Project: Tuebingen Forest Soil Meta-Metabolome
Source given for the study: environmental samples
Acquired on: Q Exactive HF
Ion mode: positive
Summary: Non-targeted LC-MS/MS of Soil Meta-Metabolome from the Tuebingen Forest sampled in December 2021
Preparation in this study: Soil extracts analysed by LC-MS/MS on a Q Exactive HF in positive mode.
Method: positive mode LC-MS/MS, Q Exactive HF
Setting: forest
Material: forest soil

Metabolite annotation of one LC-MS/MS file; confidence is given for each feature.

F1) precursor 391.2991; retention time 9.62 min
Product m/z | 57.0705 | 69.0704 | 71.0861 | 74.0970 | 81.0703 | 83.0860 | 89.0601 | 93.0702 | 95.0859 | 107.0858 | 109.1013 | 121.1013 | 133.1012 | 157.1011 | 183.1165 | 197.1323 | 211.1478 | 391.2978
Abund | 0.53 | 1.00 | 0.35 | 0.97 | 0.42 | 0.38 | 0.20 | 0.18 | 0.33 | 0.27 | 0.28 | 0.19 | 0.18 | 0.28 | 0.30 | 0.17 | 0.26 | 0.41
label | C4H9+ | C5H9+ | C5H11+ | - | C6H9+ | C6H11+ | - | C7H9+ | C7H11+ | C8H11+ | C8H13+ | - | - | - | C14H15+ | C15H17+ (loss of C13H22O) | C16H19+ (loss of C12H20O) | C28H39O+ precursor
Annotation: Composition C28H39O+; not identified further. (p = 0.97)

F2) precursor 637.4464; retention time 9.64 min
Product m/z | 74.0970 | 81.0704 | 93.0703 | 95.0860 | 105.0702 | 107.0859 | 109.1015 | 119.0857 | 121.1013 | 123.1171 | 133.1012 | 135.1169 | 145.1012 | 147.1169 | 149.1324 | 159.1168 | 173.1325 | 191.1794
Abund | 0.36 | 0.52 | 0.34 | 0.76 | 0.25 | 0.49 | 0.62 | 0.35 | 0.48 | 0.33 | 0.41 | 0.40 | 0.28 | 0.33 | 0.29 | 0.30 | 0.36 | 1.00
label | - | C6H9+ | C7H9+ | C7H11+ | C8H9+ | C8H11+ | C8H13+ | C9H11+ | - | - | - | - | - | - | C11H17+ | - | - | C14H23+
Annotation: Composition C40H61O6+; not identified further. (p = 0.96)

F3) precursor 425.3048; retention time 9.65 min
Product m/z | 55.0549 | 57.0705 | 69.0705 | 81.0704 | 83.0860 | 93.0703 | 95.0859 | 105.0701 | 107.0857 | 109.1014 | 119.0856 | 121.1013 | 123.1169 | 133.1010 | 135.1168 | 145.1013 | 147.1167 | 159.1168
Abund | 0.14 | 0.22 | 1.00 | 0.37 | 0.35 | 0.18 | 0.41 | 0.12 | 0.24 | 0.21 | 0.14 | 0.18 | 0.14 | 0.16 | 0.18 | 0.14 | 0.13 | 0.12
label | C4H7+ | C4H9+ | C5H9+ | C6H9+ | C6H11+ | C7H9+ | C7H11+ | C8H9+ | C8H11+ | C8H13+ | C9H11+ | - | - | - | - | - | - | -
Annotation: Composition C28H41O3+; not identified further. (p = 0.92)

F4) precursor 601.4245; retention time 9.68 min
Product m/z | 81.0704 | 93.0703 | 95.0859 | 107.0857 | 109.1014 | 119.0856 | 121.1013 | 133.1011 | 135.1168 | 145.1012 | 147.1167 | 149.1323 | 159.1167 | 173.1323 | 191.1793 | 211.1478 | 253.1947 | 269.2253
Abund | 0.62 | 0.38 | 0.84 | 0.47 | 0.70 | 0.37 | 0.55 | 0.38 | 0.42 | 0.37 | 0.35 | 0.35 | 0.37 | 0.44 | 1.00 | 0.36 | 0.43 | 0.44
label | C6H9+ | C7H9+ | C7H11+ | C8H11+ | C8H13+ | C9H11+ | - | - | - | - | - | C11H17+ | - | - | C14H23+ | C16H19+ | C19H25+ | -
Annotation: Composition C40H57O4+; not identified further. (p = 0.92)

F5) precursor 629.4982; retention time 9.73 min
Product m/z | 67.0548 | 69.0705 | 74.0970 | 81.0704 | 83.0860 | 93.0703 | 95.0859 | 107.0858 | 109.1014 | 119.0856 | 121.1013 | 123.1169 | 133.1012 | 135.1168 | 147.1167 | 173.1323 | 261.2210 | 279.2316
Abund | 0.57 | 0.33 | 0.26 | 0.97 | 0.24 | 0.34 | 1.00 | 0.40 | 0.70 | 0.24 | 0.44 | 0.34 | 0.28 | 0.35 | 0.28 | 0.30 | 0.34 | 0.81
label | C5H7+ | C5H9+ | - | C6H9+ | C6H11+ | C7H9+ | C7H11+ | C8H11+ | C8H13+ | C9H11+ | - | - | - | - | - | - | C18H29O+ | C18H31O2+
Annotation: Composition C36H69O8+; not identified further. Likely class: Fatty Acyls. (p = 0.92)

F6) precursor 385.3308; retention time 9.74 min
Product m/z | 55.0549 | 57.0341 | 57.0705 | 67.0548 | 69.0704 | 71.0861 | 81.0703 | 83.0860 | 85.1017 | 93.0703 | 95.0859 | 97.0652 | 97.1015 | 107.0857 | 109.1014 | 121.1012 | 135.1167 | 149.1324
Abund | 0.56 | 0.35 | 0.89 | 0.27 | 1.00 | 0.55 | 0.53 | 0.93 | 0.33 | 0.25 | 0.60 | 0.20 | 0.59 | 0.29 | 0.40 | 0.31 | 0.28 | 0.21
label | C4H7+ | C3H5O+ | C4H9+ | C5H7+ | C5H9+ | C5H11+ | C6H9+ | C6H11+ | C6H13+ | C7H9+ | C7H11+ | C6H9O+ | C7H13+ | C8H11+ | C8H13+ | - | - | C11H17+
Annotation: Ion C23H45O4+, likely [M+H]+ of C23H44O4; structure open. (p = 0.93)

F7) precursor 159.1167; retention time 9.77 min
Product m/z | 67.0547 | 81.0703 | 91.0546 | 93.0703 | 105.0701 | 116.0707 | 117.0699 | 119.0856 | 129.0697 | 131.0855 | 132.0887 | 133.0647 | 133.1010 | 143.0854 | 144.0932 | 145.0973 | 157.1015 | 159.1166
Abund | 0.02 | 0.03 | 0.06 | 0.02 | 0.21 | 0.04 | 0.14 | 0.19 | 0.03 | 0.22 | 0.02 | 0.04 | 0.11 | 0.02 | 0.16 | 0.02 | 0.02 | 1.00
label | C5H7+ (loss of C7H8) | C6H9+ (loss of C6H6) | C7H7+ (loss of C5H8) | C7H9+ (loss of C5H6) | C8H9+ (loss of C4H6) | - | C9H9+ (loss of C3H6) | C9H11+ (loss of C3H4) | C10H9+ (loss of C2H6) | - | - | - | - | C11H11+ (loss of CH4) | C11H12+• | - | - | -
Annotation: Composition C12H15+; not identified further. (p = 0.94)

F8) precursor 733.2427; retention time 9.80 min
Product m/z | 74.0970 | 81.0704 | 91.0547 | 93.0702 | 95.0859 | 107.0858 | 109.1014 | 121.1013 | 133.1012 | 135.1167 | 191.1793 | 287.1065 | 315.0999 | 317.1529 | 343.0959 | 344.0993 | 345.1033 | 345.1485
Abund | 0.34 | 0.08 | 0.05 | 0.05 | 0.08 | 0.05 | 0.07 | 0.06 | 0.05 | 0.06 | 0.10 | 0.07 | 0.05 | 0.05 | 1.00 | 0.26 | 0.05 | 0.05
label | C4H12N+ | C6H9+ | - | - | C7H11+ | C8H11+ | C8H13+ | - | - | - | C14H23+ | C20H15O2+ | - | C11H23F2N2O6+ | - | - | - | -
Annotation: Best formula C23H42F2N4O20 as [M+H]+; not identified further.

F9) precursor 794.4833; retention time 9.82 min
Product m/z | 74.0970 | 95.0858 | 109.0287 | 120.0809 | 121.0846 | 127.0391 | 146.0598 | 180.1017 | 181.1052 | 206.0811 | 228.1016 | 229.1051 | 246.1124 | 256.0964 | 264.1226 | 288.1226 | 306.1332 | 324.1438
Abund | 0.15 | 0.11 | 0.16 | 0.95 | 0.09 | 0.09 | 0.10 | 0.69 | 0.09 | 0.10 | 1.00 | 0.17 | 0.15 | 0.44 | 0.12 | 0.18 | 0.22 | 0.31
label | C4H12N+ | C7H11+ | C6H5O2+ | C8H10N+ | - | C6H7O3+ | C9H8NO+ | C10H14NO2+ | - | C11H12NO3+ | C14H14NO2+ | - | C14H16NO3+ | C15H14NO3+ | C14H18NO4+ | C16H18NO4+ | C16H20NO5+ | C16H22NO6+
Annotation: Composition C46H68NO10+; not identified further. (p = 0.98)

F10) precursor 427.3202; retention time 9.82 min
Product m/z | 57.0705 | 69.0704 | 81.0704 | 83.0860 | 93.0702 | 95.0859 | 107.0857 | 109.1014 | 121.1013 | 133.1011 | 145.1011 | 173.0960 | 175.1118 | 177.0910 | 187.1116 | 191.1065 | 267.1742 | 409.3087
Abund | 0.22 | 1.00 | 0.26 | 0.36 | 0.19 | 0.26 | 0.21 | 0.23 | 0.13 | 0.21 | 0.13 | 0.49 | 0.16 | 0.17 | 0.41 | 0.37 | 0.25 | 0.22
label | C4H9+ | C5H9+ | C6H9+ | C6H11+ | C7H9+ | C7H11+ | C8H11+ | C8H13+ | - | - | - | C12H13O+ | C12H15O+ | C11H13O2+ | C13H15O+ | C12H15O2+ | C19H23O+ (loss of C9H20O2) | -
Annotation: Composition C28H43O3+; not identified further. (p = 1.00)

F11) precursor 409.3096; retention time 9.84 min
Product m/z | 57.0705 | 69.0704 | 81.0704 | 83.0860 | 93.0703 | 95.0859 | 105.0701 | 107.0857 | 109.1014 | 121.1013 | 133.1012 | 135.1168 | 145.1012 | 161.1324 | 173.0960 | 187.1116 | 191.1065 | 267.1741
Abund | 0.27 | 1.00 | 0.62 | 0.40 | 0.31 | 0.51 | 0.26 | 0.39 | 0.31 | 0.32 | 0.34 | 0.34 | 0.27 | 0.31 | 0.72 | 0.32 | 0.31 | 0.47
label | C4H9+ | C5H9+ | C6H9+ | C6H11+ | C7H9+ | C7H11+ | C8H9+ | C8H11+ | C8H13+ | - | - | - | - | C12H17+ | C12H13O+ | C13H15O+ | C12H15O2+ | C19H23O+ (loss of C9H18O)
Annotation: Composition C28H41O2+; not identified further. This ion alone may not settle the call. (p = 0.94) May be an in-source fragment of F10.

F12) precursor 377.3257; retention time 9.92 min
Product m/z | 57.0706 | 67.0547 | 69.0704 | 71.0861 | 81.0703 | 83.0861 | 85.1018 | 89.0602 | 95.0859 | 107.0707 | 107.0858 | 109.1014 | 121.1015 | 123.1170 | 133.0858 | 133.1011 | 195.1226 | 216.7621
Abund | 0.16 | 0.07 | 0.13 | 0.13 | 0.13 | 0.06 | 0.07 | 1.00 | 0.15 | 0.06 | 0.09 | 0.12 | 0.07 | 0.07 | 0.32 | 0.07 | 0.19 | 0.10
label | C4H9+ | C5H7+ | C5H9+ | C5H11+ | C6H9+ | C6H11+ | C6H13+ | - | C7H11+ | C4H11O3+ | C8H11+ | C8H13+ | - | - | - | - | C8H19O5+ (loss of C13H26) | -
Annotation: Ion C21H45O5+, likely [M+H]+ of C21H44O5; structure open. Likely class: Organooxygen compounds. (p = 0.92).
Candidates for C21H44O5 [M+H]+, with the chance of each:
  2-[2-[2-(2-tridecoxyethoxy)ethoxy]ethoxy]ethanol, CCCCCCCCCCCCCOCCOCCOCCOCCO: 0.32
  other: 0.68

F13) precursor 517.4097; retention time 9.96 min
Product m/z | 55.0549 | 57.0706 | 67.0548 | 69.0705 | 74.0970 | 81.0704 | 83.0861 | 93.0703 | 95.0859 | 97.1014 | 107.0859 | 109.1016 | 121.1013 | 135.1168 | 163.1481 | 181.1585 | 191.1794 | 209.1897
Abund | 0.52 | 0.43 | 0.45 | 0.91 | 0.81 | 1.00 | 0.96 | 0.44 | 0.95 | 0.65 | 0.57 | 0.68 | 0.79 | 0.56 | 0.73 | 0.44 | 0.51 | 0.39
label | C4H7+ | C4H9+ | C5H7+ | C5H9+ | - | C6H9+ | C6H11+ | C7H9+ | C7H11+ | C7H13+ | C8H11+ | C8H13+ | - | - | C12H19+ | C12H21O+ | C14H23+ | C14H25O+
Annotation: Ion C29H57O7+, likely [M+H]+ of C29H56O7; structure open. (p = 0.94)

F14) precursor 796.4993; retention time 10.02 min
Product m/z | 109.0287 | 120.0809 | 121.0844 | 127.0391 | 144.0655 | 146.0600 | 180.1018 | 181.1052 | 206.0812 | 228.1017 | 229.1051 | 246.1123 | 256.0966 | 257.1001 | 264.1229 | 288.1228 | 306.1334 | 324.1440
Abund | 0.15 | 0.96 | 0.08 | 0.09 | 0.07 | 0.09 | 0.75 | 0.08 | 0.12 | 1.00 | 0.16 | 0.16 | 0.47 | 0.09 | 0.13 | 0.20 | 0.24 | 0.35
label | C6H5O2+ | C8H10N+ | - | C6H7O3+ | C6H10NO3+ | C9H8NO+ | C10H14NO2+ | - | C11H12NO3+ | C14H14NO2+ | - | C14H16NO3+ | C15H14NO3+ | - | C14H18NO4+ | C16H18NO4+ | C16H20NO5+ | C16H22NO6+
Annotation: Composition C46H70NO10+; not identified further. (p = 0.98)

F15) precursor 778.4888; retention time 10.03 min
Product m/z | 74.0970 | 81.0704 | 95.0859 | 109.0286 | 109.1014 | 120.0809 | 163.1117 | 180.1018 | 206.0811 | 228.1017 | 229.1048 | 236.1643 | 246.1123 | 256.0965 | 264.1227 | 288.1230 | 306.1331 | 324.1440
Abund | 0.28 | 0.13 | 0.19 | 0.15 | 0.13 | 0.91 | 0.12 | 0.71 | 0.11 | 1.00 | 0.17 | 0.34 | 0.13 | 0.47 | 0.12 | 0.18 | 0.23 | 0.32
label | C4H12N+ | C6H9+ | C7H11+ | C6H5O2+ | C8H13+ | C8H10N+ | C11H15O+ | C10H14NO2+ | C11H12NO3+ | C14H14NO2+ | - | C14H22NO2+ | C14H16NO3+ | C15H14NO3+ | C14H18NO4+ | C16H18NO4+ | C16H20NO5+ | C16H22NO6+
Annotation: Composition C46H68NO9+; not identified further. (p = 0.97)

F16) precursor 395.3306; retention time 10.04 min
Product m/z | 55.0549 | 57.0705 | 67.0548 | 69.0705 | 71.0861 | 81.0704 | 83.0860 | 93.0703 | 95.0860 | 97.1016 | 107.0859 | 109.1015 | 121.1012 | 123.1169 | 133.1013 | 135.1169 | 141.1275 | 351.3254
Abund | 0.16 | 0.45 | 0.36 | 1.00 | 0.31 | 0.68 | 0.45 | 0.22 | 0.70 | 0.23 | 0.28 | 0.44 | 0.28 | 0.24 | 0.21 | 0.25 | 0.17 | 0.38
label | C4H7+ | C4H9+ | C5H7+ | C5H9+ | C5H11+ | C6H9+ | C6H11+ | C7H9+ | C7H11+ | C7H13+ | C8H11+ | C8H13+ | - | - | - | - | C9H17O+ | -
Annotation: Composition C28H43O+; not identified further. (p = 1.00).
Candidates, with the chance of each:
  Cerevisterol, CC(C)C(C)C=CC(C)C1CCC2C3=CC(O)C4(O)CC(O)CCC4(C)C3CCC21C as [M+H-2H2O]+: 0.11
  CC(C)=C(C)C=CC(C)C1CCC2C3=CC=C4CC(O)CCC4(C)C3CCC21C as [M+H]+: 0.10
  CC(C)=C(C)C=CC(C)C1CCC2C3=CC=C4CCCC(O)C4(C)C3CCC21C as [M+H]+: 0.08
  other: 0.71

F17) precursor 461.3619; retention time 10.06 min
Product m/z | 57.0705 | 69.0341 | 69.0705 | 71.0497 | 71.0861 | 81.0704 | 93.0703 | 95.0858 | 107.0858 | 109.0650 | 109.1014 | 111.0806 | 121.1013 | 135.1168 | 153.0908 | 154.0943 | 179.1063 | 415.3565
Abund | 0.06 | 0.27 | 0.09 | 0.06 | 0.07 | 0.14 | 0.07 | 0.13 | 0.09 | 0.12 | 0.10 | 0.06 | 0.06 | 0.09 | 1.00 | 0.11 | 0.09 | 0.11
label | C4H9+ | C4H5O+ | C5H9+ | C4H7O+ | C5H11+ | C6H9+ | C7H9+ | C7H11+ | C8H11+ | C7H9O+ | C8H13+ | C7H11O+ | - | - | C9H13O2+ | - | C11H15O2+ | C28H47O2+ (loss of CH2O2)
Annotation: Composition C29H49O4+; not identified further. (p = 0.99)

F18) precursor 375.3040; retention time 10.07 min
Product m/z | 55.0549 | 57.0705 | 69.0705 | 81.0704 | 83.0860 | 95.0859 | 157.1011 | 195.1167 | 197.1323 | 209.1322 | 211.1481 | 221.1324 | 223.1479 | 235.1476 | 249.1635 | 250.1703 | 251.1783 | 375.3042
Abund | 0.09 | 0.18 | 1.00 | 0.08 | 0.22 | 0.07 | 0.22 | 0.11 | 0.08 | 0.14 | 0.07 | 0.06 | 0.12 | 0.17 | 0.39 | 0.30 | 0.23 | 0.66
label | C4H7+ | C4H9+ | C5H9+ | C6H9+ | C6H11+ | C7H11+ | - | C15H15+ (loss of C13H24) | C15H17+ (loss of C13H22) | C16H17+ (loss of C12H22) | C16H19+ (loss of C12H20) | C17H17+ (loss of C11H22) | C17H19+ (loss of C11H20) | C18H19+ (loss of C10H20) | C19H21+ (loss of C9H18) | - | - | C28H39+ precursor
Annotation: Composition C28H39+; not identified further. (p = 1.00)

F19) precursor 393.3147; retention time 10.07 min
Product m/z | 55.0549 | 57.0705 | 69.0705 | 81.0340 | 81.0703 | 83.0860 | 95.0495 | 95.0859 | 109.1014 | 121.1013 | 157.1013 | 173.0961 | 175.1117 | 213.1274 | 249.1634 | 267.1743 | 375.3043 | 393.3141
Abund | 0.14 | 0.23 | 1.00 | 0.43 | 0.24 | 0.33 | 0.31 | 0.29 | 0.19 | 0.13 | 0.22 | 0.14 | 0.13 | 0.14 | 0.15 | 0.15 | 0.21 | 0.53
label | C4H7+ | C4H9+ | C5H9+ | C5H5O+ | C6H9+ | C6H11+ | C6H7O+ | C7H11+ | C8H13+ | - | - | C12H13O+ | C12H15O+ | C15H17O+ (loss of C13H24) | C19H21+ (loss of C9H20O) | C19H23O+ (loss of C9H18) | C28H39+ (loss of H2O) | C28H41O+ precursor
Annotation: Composition C28H41O+; not identified further. (p = 0.97)

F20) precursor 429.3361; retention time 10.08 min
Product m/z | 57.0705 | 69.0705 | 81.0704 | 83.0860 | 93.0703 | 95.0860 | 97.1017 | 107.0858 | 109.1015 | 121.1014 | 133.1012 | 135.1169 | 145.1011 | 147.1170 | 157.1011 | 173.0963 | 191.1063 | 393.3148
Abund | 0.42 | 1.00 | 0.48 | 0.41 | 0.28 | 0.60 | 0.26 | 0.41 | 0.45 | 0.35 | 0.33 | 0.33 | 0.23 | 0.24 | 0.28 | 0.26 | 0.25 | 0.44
label | C4H9+ | C5H9+ | C6H9+ | C6H11+ | C7H9+ | C7H11+ | C7H13+ | C8H11+ | C8H13+ | - | - | - | - | - | - | C12H13O+ | C12H15O2+ | C28H41O+ (loss of 2 H2O)
Annotation: Composition C28H45O3+; not identified further. This ion alone may not settle the call. (p = 0.98)

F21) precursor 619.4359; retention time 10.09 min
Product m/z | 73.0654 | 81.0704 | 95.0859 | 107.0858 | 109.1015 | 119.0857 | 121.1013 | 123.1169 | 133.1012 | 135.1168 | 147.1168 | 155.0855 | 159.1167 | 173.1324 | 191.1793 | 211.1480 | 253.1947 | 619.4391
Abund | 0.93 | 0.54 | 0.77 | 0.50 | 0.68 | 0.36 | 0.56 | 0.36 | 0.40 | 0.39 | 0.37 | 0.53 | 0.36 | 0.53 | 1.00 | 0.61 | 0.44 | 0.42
label | C4H9O+ | C6H9+ | C7H11+ | C8H11+ | C8H13+ | C9H11+ | - | - | - | - | - | C12H11+ | - | - | C14H23+ | C16H19+ | C19H25+ | C40H59O5+ precursor
Annotation: Composition C40H59O5+; not identified further. (p = 0.94)

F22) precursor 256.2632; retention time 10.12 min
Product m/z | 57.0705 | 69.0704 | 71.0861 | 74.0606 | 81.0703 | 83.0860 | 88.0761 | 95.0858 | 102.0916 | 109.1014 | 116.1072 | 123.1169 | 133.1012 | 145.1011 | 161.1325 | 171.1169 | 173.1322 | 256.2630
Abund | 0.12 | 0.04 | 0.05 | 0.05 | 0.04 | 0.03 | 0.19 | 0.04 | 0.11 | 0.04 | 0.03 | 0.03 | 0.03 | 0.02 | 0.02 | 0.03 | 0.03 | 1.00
label | C4H9+ (loss of C12H25NO) | C5H9+ (loss of C11H25NO) | C5H11+ (loss of C11H23NO) | C3H8NO+ (loss of C13H26) | C6H9+ (loss of C10H25NO) | C6H11+ (loss of C10H23NO) | C4H10NO+ (loss of C12H24) | C7H11+ (loss of C9H23NO) | C5H12NO+ (loss of C11H22) | C8H13+ (loss of C8H21NO) | C6H14NO+ (loss of C10H20) | - | - | - | - | - | - | C16H34NO+ precursor
Annotation: Composition C16H34NO+; not identified further. Possibly formed in the source. (p = 1.00)

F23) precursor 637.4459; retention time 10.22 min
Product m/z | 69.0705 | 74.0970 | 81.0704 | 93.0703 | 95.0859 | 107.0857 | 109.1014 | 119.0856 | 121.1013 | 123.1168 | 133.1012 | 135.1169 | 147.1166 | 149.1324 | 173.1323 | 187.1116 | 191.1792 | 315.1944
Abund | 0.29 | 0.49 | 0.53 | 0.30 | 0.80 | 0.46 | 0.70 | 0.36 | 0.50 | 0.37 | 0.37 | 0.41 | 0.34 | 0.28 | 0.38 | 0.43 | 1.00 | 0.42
label | C5H9+ | - | C6H9+ | C7H9+ | C7H11+ | C8H11+ | C8H13+ | C9H11+ | - | - | - | - | - | C11H17+ | - | C13H15O+ | C14H23+ | -
Annotation: Composition C40H61O6+; not identified further. (p = 0.96)

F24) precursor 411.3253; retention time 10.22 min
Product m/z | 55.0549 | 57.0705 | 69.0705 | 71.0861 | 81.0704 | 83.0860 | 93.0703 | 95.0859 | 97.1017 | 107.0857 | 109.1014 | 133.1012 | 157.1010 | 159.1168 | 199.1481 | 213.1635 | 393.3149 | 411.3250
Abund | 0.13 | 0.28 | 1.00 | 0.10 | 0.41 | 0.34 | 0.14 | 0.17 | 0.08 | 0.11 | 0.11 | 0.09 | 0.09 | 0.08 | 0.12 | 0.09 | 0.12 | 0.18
label | C4H7+ | C4H9+ | C5H9+ | C5H11+ | C6H9+ | C6H11+ | C7H9+ | C7H11+ | C7H13+ | C8H11+ | C8H13+ | - | - | - | C15H19+ | C16H21+ (loss of C12H22O2) | C28H41O+ (loss of H2O) | C28H43O2+ precursor
Annotation: Composition C28H43O2+; not identified further. (p = 1.00)

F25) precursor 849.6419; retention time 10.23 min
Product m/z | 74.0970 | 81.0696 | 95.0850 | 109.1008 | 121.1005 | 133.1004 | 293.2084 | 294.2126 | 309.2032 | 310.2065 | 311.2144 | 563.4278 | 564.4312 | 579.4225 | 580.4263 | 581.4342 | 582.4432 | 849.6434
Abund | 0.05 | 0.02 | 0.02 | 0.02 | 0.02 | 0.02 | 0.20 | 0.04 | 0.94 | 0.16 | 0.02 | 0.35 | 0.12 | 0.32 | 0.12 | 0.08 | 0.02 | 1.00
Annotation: No confident match or formula.

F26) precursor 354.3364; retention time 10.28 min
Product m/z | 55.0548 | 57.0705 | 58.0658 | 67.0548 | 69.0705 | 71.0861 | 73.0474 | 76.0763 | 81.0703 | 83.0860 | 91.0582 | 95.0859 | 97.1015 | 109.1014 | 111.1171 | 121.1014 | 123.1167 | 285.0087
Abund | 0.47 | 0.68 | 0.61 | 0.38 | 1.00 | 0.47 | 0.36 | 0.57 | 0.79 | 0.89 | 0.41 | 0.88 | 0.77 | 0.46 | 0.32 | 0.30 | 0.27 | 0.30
label | C4H7+ | C4H9+ | C3H8N+ | C5H7+ | C5H9+ | C5H11+ | - | C3H10NO+ | C6H9+ | C6H11+ | - | C7H11+ | C7H13+ | C8H13+ | C8H15+ | - | - | -
Annotation: Composition C22H44NO2+; not identified further. (p = 1.00)

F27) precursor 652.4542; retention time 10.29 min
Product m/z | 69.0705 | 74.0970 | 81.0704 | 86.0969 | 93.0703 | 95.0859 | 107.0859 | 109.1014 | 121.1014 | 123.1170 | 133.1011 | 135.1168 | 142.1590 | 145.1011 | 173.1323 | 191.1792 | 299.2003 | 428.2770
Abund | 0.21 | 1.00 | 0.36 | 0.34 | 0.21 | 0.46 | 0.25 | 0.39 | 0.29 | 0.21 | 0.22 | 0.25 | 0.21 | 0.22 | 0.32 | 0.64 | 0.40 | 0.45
label | C5H9+ | - | C6H9+ | - | C7H9+ | C7H11+ | C8H11+ | C8H13+ | - | - | - | - | - | - | - | C14H23+ | C20H27O2+ | -
Annotation: Composition C40H62NO6+; not identified further. (p = 0.99)

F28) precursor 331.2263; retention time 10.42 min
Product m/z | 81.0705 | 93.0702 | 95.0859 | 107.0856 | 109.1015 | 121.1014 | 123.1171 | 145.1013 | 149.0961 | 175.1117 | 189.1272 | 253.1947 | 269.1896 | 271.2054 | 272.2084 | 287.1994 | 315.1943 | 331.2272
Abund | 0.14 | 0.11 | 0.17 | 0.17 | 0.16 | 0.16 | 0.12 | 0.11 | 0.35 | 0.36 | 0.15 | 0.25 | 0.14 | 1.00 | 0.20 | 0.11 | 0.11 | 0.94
label | C6H9+ | C7H9+ | C7H11+ | C8H11+ | C8H13+ | - | - | - | - | C12H15O+ (loss of C9H16O2) | C13H17O+ (loss of C8H14O2) | C19H25+ (loss of C2H6O3) | C19H25O+ (loss of C2H6O2) | C19H27O+ (loss of C2H4O2) | - | - | - | C21H31O3+ precursor
Annotation: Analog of 9-hydroxy-1,4a-dimethyl-7-propan-2-yl-2,3,4,9,10,10a-hexahydrophenanthrene-1-carboxylic acid (CC(C)c1ccc2c(c1)C(O)CC1C(C)(C(=O)O)CCCC21C); mass difference +14.0157, +CH2. 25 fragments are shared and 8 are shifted. Ion C21H31O3+, neutral C21H30O3. The link is tentative.

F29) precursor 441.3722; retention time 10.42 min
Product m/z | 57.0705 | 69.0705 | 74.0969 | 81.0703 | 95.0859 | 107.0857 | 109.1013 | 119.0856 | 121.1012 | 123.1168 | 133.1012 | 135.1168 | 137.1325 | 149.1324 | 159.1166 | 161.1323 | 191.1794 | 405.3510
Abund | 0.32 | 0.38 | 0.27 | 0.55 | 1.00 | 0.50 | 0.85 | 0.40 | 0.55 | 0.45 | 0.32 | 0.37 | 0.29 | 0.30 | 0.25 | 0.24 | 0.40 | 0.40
label | C4H9+ | C5H9+ | - | C6H9+ | C7H11+ | C8H11+ | C8H13+ | C9H11+ | - | - | - | - | C10H17+ | C11H17+ | - | C12H17+ | C14H23+ | C30H45+ (loss of 2 H2O)
Annotation: Composition C30H49O2+; not identified further. (p = 1.00).
Candidates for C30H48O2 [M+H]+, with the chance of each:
  allobetulone, CC1(C)CCC23CCC4(C)C(CCC5C6(C)CCC(=O)C(C)(C)C6CCC54C)C2C1OC3: 0.08
  Betulinaldehyde, C=C(C)C1CCC2(C=O)CCC3(C)C(CCC4C5(C)CCC(O)C(C)(C)C5CCC43C)C12: 0.04
  CC1(C)CCC23CCC4(C)C(CCC5C6(C)C(=O)CCC(C)(C)C6CCC54C)C2C1OC3: 0.04
  C=C(C=O)C1CCC2(C)CCC3(C)C(CCC4C5(C)CCC(O)C(C)(C)C5CCC43C)C12: 0.03
  other: 0.81
